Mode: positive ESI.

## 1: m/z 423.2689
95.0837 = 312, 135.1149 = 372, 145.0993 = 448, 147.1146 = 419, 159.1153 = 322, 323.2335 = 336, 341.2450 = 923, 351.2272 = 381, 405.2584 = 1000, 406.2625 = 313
Likely formula C24H38O6 ([M+H]+, ion C24H39O6+). Confidence 0.93. Elutes at 5.3 min.

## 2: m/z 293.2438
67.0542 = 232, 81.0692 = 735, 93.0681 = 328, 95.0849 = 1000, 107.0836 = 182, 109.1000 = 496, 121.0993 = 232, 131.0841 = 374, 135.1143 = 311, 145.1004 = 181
Main product ions: 135.1143 C10H15+, 131.0841 C10H11+, 109.1000 C8H13+, 95.0849 C7H11+, 93.0681 C7H9+, 81.0692 C6H9+. Likely formula C19H32O2 ([M+H]+, ion C19H33O2+). Confidence 0.92. Elutes at 5.7 min.

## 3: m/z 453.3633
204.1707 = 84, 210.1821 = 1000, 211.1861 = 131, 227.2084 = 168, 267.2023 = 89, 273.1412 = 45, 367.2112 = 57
Not annotated. Elutes at 5.8 min.

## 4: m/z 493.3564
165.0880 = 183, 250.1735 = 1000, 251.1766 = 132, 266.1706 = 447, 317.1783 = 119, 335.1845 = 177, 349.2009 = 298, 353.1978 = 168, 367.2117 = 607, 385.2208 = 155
Not annotated. Elutes at 5.8 min.

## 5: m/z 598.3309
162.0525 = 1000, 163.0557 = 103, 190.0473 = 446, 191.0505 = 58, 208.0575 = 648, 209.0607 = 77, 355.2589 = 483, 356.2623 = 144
No confident match or formula. Elutes at 5.9 min.

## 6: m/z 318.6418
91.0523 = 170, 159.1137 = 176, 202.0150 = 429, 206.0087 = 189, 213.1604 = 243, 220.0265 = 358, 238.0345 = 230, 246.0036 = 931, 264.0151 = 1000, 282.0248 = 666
Unknown. Elutes at 5.9 min.

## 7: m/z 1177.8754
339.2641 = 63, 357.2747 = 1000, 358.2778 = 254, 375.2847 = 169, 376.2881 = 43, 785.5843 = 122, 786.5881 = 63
Unknown. Elutes at 6.1 min.

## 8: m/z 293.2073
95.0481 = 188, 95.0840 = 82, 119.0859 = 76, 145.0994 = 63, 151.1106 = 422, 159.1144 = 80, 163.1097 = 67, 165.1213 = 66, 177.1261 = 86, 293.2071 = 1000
Peaks explained: 177.1261 C12H17O+, 159.1144 C12H15+, 151.1106 C10H15O+, 119.0859 C9H11+, 95.0840 C7H11+, 95.0481 C6H7O+. The ion is C18H29O3+. Confidence 1.00. Elutes at 6.3 min.

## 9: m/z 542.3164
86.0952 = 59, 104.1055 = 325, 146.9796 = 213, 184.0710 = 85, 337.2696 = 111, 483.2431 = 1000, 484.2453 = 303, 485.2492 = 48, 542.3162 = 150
Likely formula C26H50NO7P ([M+Na]+, ion C26H50NNaO7P+). Confidence 0.99. Elutes at 6.4 min.

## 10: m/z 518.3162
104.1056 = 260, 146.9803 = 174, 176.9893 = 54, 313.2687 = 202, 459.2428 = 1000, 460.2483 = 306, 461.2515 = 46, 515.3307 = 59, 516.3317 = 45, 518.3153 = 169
Lipid LPC 16:0 (C24H50NO7P, [M+Na]+); chains and positions are not fixed. Confidence 0.94. Elutes at 6.6 min.

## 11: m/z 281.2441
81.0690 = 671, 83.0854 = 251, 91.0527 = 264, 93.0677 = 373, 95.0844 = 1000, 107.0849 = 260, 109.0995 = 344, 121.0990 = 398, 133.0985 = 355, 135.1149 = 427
The ion is C18H33O2+. Confidence 1.00. Elutes at 6.7 min.

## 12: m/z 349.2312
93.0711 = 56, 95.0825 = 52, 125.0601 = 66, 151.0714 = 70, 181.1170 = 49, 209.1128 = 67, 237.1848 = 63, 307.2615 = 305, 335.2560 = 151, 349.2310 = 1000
Not annotated. Elutes at 6.8 min.

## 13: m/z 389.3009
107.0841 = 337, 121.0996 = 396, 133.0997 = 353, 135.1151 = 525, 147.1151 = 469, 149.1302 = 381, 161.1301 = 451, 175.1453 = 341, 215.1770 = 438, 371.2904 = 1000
The ion is C25H41O3+. Confidence 1.00. Elutes at 7.0 min.
Chance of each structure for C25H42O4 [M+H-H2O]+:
- Methyl Deoxycholate, COC(=O)CCC(C)C1CCC2C3CCC4CC(O)CCC4(C)C3CC(O)C12C 23%
- COC1CCC2(C)C(CCC3C2CC(O)C2(C)C(C(C)CCC(=O)O)CCC32)C1 3%
- something else 74%

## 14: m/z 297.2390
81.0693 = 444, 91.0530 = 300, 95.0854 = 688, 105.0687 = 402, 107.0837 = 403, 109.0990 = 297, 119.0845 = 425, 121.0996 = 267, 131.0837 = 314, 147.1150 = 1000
The ion is C18H33O3+. Confidence 1.00. Elutes at 7.0 min.

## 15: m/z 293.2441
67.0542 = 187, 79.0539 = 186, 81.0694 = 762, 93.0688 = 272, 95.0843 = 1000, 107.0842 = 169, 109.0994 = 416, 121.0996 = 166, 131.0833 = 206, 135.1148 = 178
Assigned ions: 109.0994 C8H13+, 95.0843 C7H11+, 81.0694 C6H9+. Likely formula C19H32O2 ([M+H]+, ion C19H33O2+). Confidence 0.92. Elutes at 7.5 min.

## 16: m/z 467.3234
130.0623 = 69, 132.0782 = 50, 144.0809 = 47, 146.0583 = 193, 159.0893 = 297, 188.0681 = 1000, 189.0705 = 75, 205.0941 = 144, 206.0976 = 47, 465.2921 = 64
Diagnostic: 159.0893 tryptophan immonium. [M+H]+ of FA 18:2 amide of tryptophan, C29H42N2O3; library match, given at the level the spectrum supports. Elutes at 7.8 min.

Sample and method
Species: Mus musculus
Mass spectrometer: maXis
Study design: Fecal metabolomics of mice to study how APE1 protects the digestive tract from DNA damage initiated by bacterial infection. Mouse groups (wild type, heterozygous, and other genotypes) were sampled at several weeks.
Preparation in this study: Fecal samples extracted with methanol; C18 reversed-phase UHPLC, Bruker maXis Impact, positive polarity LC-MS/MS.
Run details: material: feces; extract: methanol; method: C18 RP-UHPLC, positive mode, maXis Impact
Title: SEED Mouse Fecal
Keywords: mouse, fecal, SEED
